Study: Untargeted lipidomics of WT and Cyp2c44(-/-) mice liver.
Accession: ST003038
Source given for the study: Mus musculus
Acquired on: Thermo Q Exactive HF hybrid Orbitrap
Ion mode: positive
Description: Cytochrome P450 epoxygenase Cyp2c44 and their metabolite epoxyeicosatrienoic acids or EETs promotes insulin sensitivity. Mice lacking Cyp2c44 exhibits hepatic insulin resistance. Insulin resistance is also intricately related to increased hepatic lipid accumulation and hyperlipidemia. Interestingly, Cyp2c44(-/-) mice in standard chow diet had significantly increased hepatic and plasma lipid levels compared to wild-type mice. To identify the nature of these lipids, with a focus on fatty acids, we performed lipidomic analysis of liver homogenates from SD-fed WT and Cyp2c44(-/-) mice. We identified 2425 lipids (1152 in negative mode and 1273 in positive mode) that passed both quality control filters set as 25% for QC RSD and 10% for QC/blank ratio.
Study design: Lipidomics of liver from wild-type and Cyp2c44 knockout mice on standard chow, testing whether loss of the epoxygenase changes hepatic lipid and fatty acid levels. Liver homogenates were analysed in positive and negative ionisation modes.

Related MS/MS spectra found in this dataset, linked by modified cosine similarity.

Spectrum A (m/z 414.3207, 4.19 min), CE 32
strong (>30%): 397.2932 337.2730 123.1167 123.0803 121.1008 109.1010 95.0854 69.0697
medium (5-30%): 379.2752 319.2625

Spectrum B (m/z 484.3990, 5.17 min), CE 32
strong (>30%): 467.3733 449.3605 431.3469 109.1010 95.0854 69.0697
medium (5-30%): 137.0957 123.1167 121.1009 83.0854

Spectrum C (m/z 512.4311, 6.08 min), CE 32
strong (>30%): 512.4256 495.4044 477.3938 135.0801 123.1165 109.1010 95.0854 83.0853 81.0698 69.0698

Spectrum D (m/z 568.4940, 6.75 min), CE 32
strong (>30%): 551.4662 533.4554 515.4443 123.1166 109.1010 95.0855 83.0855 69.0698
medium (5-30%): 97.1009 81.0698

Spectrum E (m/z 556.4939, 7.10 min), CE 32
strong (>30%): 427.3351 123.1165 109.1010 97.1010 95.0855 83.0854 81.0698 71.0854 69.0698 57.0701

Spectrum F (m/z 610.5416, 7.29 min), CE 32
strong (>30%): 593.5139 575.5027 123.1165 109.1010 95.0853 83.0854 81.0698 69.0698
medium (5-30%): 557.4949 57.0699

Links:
F - D: 42.0476 (+C3H6)
F - C: 98.1105 (+C7H14)
F - E: 54.0478 (+C4H6)
F - A: 196.2209 (+C14H28)
D - B: 84.0950 (+C6H12)

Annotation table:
F: DG 34:2, C37H68O5, [M+NH4]+; diacylglycerol by its class-specific fragments.
D: Likely formula C34H62O5 ([M+NH4]+, ion C34H66NO5+).
C: The ion is C30H58NO5+.
E: Peaks explained: 109.1010 C8H13+, 95.0855 C7H11+, 83.0854 C6H11+, 69.0698 C5H9+. Ion formula probably C33H66NO5+.
A: Fragment formulas: 397.2932 C23H41O5+, 109.1010 C8H13+. Ion formula probably C23H44NO5+.
B: Likely formula C28H50O5 ([M+NH4]+, ion C28H54NO5+).
